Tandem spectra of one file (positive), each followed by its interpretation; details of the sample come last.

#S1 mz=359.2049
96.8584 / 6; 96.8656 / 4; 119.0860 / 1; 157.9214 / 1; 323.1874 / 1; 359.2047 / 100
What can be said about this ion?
Not annotated.

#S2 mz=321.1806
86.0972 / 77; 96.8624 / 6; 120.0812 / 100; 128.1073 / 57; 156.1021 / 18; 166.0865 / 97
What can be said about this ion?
Likely formula C17H24N2O4 ([M+H]+, ion C17H25N2O4+). Class: Carboxylic acids and derivatives.
Fragment ions: 86.0972: C5H12N+ | 120.0812: C8H10N+ | 128.1073: C7H14NO+ (C10H11NO3 lost) | 156.1021: C8H14NO2+ (C9H11NO2 lost) | 166.0865: C9H12NO2+ (C8H13NO2 lost)
Possible structures for C17H24N2O4 [M+H]+ (probability): CC(=O)NC(CC(C)C)C(=O)NC(Cc1ccccc1)C(=O)O: 0.20 | CCC(C)C(NC(C)=O)C(=O)NC(Cc1ccccc1)C(=O)O (in silico): 0.16 | not listed: 0.64

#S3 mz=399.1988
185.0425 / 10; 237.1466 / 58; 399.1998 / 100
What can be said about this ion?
Ion formula C18H32NaO8+; adduct and structure open.
Fragment ions: 185.0425: C6H10NaO5+ | 237.1466: C12H22NaO3+ (C6H10O5 lost) | 399.1998: precursor

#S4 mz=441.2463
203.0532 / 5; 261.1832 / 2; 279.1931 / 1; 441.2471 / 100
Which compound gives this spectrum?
Likely formula C21H38O8 ([M+Na]+, ion C21H38NaO8+).
Fragment ions: 203.0532: C6H12NaO6+ | 261.1832: C15H26NaO2+ (C6H12O6 lost) | 279.1931: C15H28NaO3+ (C6H10O5 lost) | 441.2471: precursor

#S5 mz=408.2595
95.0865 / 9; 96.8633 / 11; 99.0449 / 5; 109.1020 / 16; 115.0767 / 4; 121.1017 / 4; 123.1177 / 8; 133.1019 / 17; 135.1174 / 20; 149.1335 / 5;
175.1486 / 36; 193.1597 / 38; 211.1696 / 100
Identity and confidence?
Likely formula C19H34O8 ([M+NH4]+, ion C19H38NO8+).
Fragment ions: 95.0865: C7H11+ | 99.0449: C5H7O2+ | 109.1020: C8H13+ | 115.0767: C6H11O2+ | 121.1017: C9H13+ | 123.1177: C9H15+ | 133.1019: C10H13+ | 135.1174: C10H15+ | 149.1335: C11H17+ | 175.1486: C13H19+ | 193.1597: C13H21O+ | 211.1696: C13H23O2+ (C6H15NO6 lost)

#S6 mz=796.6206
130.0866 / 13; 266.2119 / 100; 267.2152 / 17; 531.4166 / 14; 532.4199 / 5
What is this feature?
Not annotated.

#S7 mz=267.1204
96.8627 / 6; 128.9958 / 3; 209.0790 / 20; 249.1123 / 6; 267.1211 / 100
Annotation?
Ion formula C12H20NaO5+; adduct and structure open.
Fragment ions: 209.0790: C9H14NaO4+ (C3H6O lost) | 267.1211: precursor

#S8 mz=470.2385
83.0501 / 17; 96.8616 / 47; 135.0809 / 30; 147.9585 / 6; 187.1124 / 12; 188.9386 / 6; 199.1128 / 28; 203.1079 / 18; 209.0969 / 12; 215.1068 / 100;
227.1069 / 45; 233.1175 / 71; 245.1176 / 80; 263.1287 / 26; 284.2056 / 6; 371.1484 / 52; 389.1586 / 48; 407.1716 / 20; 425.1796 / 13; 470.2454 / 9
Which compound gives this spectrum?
Likely formula C23H32O9 ([M+NH4]+, ion C23H36NO9+). Class: Prenol lipids.
Fragment ions: 83.0501: C5H7O+ | 135.0809: C9H11O+ | 187.1124: C13H15O+ | 199.1128: C14H15O+ | 203.1079: C13H15O2+ | 209.0969: C15H13O+ | 215.1068: C14H15O2+ | 227.1069: C15H15O2+ | 233.1175: C14H17O3+ | 245.1176: C15H17O3+ | 263.1287: C15H19O4+ | 407.1716: C21H27O8+ (C2H9NO lost) | 470.2454: precursor

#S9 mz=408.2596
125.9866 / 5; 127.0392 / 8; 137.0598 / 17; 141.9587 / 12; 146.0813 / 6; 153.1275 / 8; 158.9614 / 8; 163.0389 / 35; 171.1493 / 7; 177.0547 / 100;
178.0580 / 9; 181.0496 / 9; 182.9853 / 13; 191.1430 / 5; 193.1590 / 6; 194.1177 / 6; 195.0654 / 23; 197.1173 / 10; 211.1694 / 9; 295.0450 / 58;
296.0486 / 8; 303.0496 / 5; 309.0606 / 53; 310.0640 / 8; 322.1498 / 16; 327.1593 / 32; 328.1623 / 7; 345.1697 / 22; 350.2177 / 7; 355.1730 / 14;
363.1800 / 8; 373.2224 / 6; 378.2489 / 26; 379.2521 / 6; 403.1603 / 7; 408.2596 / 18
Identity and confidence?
No annotation.

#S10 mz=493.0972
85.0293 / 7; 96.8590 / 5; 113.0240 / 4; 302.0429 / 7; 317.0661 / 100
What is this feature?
Likely formula C22H20O13 ([M+H]+, ion C22H21O13+). Class: Flavonoids.
Fragment ions: 85.0293: C4H5O2+ | 113.0240: C5H5O3+ | 317.0661: C16H13O7+ (C6H8O6 lost)

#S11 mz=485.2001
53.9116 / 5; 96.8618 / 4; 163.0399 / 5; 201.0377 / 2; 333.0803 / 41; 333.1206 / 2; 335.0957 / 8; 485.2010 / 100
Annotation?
Ion formula C21H34NaO11+; adduct and structure open.
Fragment ions: 163.0399: C9H7O3+ | 201.0377: C6H10NaO6+ | 333.0803: C11H18NaO10+ (C10H16O lost) | 333.1206: C14H21O9+ (C7H13NaO2 lost) | 335.0957: C11H20NaO10+ (C10H14O lost) | 485.2010: precursor

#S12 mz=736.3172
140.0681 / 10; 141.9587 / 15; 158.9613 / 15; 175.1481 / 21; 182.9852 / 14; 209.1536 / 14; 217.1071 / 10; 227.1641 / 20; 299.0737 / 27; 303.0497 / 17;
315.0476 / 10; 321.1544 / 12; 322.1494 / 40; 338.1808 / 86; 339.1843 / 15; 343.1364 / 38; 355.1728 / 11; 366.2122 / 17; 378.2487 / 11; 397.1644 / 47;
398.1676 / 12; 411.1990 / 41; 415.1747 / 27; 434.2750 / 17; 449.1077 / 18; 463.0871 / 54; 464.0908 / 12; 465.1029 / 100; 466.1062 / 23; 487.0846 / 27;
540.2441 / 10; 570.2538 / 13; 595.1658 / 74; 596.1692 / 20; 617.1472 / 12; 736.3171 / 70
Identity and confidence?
Not annotated.

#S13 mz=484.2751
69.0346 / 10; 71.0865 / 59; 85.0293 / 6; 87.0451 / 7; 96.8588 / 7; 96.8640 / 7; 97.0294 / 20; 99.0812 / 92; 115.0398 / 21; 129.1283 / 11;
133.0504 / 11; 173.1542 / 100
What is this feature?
Likely formula C21H38O11 ([M+NH4]+, ion C21H42NO11+). Class: Fatty Acyls.
Fragment ions: 69.0346: C4H5O+ | 71.0865: C5H11+ | 85.0293: C4H5O2+ | 87.0451: C4H7O2+ | 97.0294: C5H5O2+ | 99.0812: C6H11O+ | 115.0398: C5H7O3+ | 129.1283: C8H17O+ | 133.0504: C5H9O4+ | 173.1542: C10H21O2+

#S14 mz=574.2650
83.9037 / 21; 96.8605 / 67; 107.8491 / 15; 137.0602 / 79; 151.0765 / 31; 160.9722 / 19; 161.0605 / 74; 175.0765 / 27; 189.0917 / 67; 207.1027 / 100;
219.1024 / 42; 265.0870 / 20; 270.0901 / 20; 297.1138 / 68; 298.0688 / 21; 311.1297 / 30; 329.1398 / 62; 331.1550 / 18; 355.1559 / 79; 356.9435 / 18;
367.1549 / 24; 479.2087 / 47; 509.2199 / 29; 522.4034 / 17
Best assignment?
Likely formula C30H36O10 ([M+NH4]+, ion C30H40NO10+).
Fragment ions: 137.0602: C8H9O2+ | 151.0765: C9H11O2+ | 160.9722: C4HO7+ | 161.0605: C10H9O2+ | 175.0765: C11H11O2+ | 189.0917: C12H13O2+ | 207.1027: C12H15O3+ | 219.1024: C13H15O3+ | 265.0870: C17H13O3+ | 270.0901: C16H14O4+• | 297.1138: C18H17O4+ | 298.0688: C13H14O8+• | 311.1297: C19H19O4+ | 329.1398: C19H21O5+ | 331.1550: C19H23O5+ | 355.1559: C21H23O5+ | 367.1549: C22H23O5+ | 479.2087: C28H31O7+ (C2H9NO3 lost) | 509.2199: C29H33O8+ (CH7NO2 lost)
Possible structures for C30H36O10 [M+NH4]+ (probability): COc1cc(C(O)C(CO)Oc2ccc(C3Oc4c(OC)cc(CCCO)cc4C3CO)cc2OC)ccc1O: 0.38 | not listed: 0.62

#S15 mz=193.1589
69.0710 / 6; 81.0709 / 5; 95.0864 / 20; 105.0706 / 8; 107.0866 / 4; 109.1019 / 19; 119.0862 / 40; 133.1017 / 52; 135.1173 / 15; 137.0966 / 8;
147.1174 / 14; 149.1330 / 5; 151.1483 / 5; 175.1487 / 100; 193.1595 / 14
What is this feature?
Ion formula C13H21O+; adduct and structure open.
Fragment ions: 69.0710: C5H9+ (C8H12O lost) | 81.0709: C6H9+ (C7H12O lost) | 95.0864: C7H11+ (C6H10O lost) | 105.0706: C8H9+ (C5H12O lost) | 107.0866: C8H11+ (C5H10O lost) | 109.1019: C8H13+ (C5H8O lost) | 119.0862: C9H11+ (C4H10O lost) | 133.1017: C10H13+ (C3H8O lost) | 135.1173: C10H15+ (C3H6O lost) | 137.0966: C9H13O+ (C4H8 lost) | 147.1174: C11H15+ (C2H6O lost) | 149.1330: C11H17+ (C2H4O lost) | 151.1483: C11H19+ (C2H2O lost) | 175.1487: C13H19+ (H2O lost) | 193.1595: precursor

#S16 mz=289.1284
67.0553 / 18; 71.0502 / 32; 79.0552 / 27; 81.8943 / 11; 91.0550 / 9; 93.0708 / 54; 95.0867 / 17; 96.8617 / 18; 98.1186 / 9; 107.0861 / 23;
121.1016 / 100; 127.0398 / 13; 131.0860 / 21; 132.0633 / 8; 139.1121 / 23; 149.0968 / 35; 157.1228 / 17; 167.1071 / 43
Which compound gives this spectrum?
Likely formula C13H20O7 ([M+H]+, ion C13H21O7+).
Fragment ions: 67.0553: C5H7+ | 71.0502: C4H7O+ | 79.0552: C6H7+ | 91.0550: C7H7+ (C6H14O7 lost) | 93.0708: C7H9+ (C6H12O7 lost) | 95.0867: C7H11+ (C6H10O7 lost) | 107.0861: C8H11+ (C5H10O7 lost) | 121.1016: C9H13+ (C4H8O7 lost) | 127.0398: C6H7O3+ (C7H14O4 lost) | 131.0860: C10H11+ (C3H10O7 lost) | 139.1121: C9H15O+ (C4H6O6 lost) | 149.0968: C10H13O+ (C3H8O6 lost) | 157.1228: C9H17O2+ (C4H4O5 lost) | 167.1071: C10H15O2+ (C3H6O5 lost)

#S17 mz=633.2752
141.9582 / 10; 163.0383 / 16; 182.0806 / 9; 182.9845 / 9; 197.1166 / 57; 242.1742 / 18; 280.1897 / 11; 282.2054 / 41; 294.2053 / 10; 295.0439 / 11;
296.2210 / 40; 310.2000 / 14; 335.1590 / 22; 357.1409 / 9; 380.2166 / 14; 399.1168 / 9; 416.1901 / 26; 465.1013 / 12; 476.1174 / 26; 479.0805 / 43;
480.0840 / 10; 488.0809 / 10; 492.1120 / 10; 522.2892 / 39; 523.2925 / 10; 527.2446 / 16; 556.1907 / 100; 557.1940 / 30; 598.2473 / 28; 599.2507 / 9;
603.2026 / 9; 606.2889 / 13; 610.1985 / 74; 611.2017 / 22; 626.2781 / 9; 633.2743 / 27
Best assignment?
No annotation.

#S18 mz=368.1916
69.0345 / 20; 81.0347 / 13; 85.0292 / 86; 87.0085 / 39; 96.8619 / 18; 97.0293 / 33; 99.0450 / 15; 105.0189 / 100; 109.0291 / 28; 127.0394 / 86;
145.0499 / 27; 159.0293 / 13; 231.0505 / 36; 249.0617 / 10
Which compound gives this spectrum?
Likely formula C15H26O9 ([M+NH4]+, ion C15H30NO9+). Class: Fatty Acyls.
Fragment ions: 69.0345: C4H5O+ | 81.0347: C5H5O+ | 85.0292: C4H5O2+ | 87.0085: C3H3O3+ | 97.0293: C5H5O2+ | 99.0450: C5H7O2+ | 105.0189: C3H5O4+ | 109.0291: C6H5O2+ | 127.0394: C6H7O3+ | 145.0499: C6H9O4+ | 159.0293: C6H7O5+
Possible structures for C15H26O9 [M+NH4]+ (probability): CCCCCCOC1OC(COC(=O)CC(=O)O)C(O)C(O)C1O (in silico): 0.18 | not listed: 0.82
